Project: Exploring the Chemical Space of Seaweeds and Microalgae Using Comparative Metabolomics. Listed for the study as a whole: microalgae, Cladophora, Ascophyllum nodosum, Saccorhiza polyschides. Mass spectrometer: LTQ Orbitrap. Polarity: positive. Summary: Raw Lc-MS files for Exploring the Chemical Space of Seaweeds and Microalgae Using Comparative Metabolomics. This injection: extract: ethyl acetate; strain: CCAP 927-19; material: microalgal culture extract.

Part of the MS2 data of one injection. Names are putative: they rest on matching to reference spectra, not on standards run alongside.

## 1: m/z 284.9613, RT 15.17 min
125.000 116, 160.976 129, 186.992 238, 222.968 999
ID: C6H12Cl3O4P, seen as [M+H]+. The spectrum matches Tris(2-chloroethyl) phosphate, O(CCCl)P(=O)(OCCCl)OCCCl (MSI level 2).

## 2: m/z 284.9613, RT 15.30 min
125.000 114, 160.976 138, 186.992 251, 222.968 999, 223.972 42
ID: [M+H]+, C6H12Cl3O4P, O=P(OCCCl)(OCCCl)OCCCl, Tris(2-chloroethyl) phosphate [level 2]

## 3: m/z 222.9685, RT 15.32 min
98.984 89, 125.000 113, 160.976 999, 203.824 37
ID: Composition C4H10Cl2O4P+; not identified further. May be an in-source fragment. (p = 0.95)

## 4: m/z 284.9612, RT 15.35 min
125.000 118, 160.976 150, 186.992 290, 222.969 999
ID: C6H12Cl3O4P, seen as [M+H]+. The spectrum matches Tris(2-chloroethyl) phosphate, O=P(OCCCl)(OCCCl)OCCCl (MSI level 2).

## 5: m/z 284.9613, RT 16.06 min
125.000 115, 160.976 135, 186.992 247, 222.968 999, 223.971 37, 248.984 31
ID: Putatively Tris(2-chloroethyl) phosphate (C6H12Cl3O4P, [M+H]+): C(Cl)COP(=O)(OCCCl)OCCCl.
Peak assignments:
248.984 = C6H12Cl2O4P+ loss of HCl

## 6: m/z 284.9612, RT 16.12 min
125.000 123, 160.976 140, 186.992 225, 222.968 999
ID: C6H12Cl3O4P, seen as [M+H]+. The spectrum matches Tris(2-chloroethyl) phosphate, O=P(OCCCl)(OCCCl)OCCCl (MSI level 2).

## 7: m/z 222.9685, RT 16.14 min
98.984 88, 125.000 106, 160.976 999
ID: Composition C4H10Cl2O4P+; not identified further. May be an in-source fragment. (p = 0.95)

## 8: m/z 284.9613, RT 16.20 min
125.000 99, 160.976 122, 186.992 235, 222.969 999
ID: Putatively Tris(2-chloroethyl) phosphate (C6H12Cl3O4P, [M+H]+): O=P(OCCCl)(OCCCl)OCCCl

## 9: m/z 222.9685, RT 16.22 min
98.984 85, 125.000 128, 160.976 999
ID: Composition C4H10Cl2O4P+; not identified further. May be an in-source fragment. (p = 0.95)

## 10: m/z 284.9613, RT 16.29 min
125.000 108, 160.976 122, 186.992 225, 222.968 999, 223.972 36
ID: C6H12Cl3O4P, seen as [M+H]+. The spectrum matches Tris(2-chloroethyl) phosphate, O=P(OCCCl)(OCCCl)OCCCl (MSI level 2).

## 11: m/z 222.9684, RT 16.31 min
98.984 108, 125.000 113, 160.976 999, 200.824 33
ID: Composition C4H10Cl2O4P+; not identified further. May be an in-source fragment. (p = 0.95)

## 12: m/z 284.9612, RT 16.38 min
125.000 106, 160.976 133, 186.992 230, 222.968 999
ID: Level 2: Tris(2-chloroethyl) phosphate | C6H12Cl3O4P | [M+H]+ | O(CCCl)P(=O)(OCCCl)OCCCl

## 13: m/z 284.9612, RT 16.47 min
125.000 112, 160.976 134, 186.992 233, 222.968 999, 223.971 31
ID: Level 2: Tris(2-chloroethyl) phosphate | C6H12Cl3O4P | [M+H]+ | O=P(OCCCl)(OCCCl)OCCCl

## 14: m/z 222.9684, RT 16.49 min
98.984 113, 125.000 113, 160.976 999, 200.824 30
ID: Composition C4H10Cl2O4P+; not identified further. May be an in-source fragment. (p = 0.95)

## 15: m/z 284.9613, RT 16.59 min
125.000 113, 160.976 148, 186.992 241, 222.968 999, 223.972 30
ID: C6H12Cl3O4P, seen as [M+H]+. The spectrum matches Tris(2-chloroethyl) phosphate, O=P(OCCCl)(OCCCl)OCCCl (MSI level 2).

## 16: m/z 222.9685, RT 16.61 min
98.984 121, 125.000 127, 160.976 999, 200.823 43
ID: Composition C4H10Cl2O4P+; not identified further. May be an in-source fragment. (p = 0.95)

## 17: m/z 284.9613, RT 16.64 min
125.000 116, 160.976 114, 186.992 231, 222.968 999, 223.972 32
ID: C6H12Cl3O4P, seen as [M+H]+. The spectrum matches Tris(2-chloroethyl) phosphate, O=P(OCCCl)(OCCCl)OCCCl (MSI level 2).

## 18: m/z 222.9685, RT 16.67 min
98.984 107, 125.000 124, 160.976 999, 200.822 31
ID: Composition C4H10Cl2O4P+; not identified further. May be an in-source fragment. (p = 0.95)

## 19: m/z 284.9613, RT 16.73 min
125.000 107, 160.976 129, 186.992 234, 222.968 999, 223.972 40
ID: [M+H]+, C6H12Cl3O4P, O=P(OCCCl)(OCCCl)OCCCl, Tris(2-chloroethyl) phosphate [level 2]

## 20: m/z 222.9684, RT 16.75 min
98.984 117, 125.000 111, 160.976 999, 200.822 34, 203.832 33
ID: Composition C4H10Cl2O4P+; not identified further. May be an in-source fragment. (p = 0.95)

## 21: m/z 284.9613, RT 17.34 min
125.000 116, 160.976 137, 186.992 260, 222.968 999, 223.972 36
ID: [M+H]+, C6H12Cl3O4P, O=P(OCCCl)(OCCCl)OCCCl, Tris(2-chloroethyl) phosphate [level 2]

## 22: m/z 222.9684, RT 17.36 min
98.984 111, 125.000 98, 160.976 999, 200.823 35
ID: Composition C4H10Cl2O4P+; not identified further. May be an in-source fragment. (p = 0.95)

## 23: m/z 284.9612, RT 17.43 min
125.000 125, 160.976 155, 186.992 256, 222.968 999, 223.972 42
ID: [M+H]+, C6H12Cl3O4P, O=P(OCCCl)(OCCCl)OCCCl, Tris(2-chloroethyl) phosphate [level 2]

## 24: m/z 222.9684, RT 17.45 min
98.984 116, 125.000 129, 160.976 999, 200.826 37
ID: Composition C4H10Cl2O4P+; not identified further. May be an in-source fragment. (p = 0.95)

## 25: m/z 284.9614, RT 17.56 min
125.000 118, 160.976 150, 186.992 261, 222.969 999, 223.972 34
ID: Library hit: Tris(2-chloroethyl) phosphate; C6H12Cl3O4P; [M+H]+; O=P(OCCCl)(OCCCl)OCCCl.

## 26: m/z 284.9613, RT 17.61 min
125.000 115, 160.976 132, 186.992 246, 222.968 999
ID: Neutral formula C6H12Cl3O4P ([M+H]+); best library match Tris(2-chloroethyl) phosphate, SMILES O=P(OCCCl)(OCCCl)OCCCl.

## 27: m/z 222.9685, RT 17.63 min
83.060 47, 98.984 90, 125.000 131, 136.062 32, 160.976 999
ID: Composition C4H10Cl2O4P+; not identified further. May be an in-source fragment. (p = 0.95)

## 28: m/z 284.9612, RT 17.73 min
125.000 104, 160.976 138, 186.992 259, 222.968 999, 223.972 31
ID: [M+H]+ of Tris(2-chloroethyl) phosphate (C6H12Cl3O4P); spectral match. C(Cl)COP(=O)(OCCCl)OCCCl

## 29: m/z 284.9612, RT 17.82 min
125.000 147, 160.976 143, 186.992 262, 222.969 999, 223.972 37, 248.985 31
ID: [M+H]+ of Tris(2-chloroethyl) phosphate (C6H12Cl3O4P); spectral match. O=P(OCCCl)(OCCCl)OCCCl.
Peak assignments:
248.985 = C6H12Cl2O4P+ loss of HCl

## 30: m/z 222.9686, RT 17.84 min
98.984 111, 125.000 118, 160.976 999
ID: Composition C4H10Cl2O4P+; not identified further. May be an in-source fragment. (p = 0.95)

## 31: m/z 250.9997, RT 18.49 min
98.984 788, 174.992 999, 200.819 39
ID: Composition C6H14Cl2O4P+; not identified further. May be an in-source fragment. (p = 0.96)

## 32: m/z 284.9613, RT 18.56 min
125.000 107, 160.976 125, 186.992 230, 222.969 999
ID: Neutral formula C6H12Cl3O4P ([M+H]+); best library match Tris(2-chloroethyl) phosphate, SMILES P(=O)(OCCCl)(OCCCl)OCCCl.

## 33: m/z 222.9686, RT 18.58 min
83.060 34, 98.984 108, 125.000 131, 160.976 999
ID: Composition C4H10Cl2O4P+; not identified further. May be an in-source fragment. (p = 0.95)

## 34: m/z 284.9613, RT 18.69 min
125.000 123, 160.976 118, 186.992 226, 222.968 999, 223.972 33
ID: [M+H]+ of Tris(2-chloroethyl) phosphate (C6H12Cl3O4P); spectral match. O=P(OCCCl)(OCCCl)OCCCl

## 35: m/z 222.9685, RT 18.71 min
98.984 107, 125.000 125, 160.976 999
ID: Composition C4H10Cl2O4P+; not identified further. May be an in-source fragment. (p = 0.95)

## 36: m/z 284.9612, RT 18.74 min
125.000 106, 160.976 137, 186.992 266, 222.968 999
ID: [M+H]+ of Tris(2-chloroethyl) phosphate (C6H12Cl3O4P); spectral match. O=P(OCCCl)(OCCCl)OCCCl

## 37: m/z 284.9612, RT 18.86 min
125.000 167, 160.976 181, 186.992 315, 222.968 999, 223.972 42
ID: Level 2: Tris(2-chloroethyl) phosphate | C6H12Cl3O4P | [M+H]+ | O=P(OCCCl)(OCCCl)OCCCl

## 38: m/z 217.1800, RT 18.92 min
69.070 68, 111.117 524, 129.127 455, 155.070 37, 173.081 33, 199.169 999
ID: Likely formula C12H24O3 ([M+H]+, ion C12H25O3+). (p = 0.99).
Peak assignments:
69.070 = C5H9+ loss of C7H16O3
111.117 = C8H15+ loss of C4H10O3
129.127 = C8H17O+ loss of C4H8O2
199.169 = C12H23O2+ loss of H2O
Possible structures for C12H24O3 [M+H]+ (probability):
CC(C)C(=O)OCC(C)(C)C(O)C(C)C, p=0.10
3-hydroxy-2,4,4-trimethylpentyl 2-methylpropanoate, CC(C)C(=O)OCC(C)C(O)C(C)(C)C, p=0.03
none of these, p=0.87
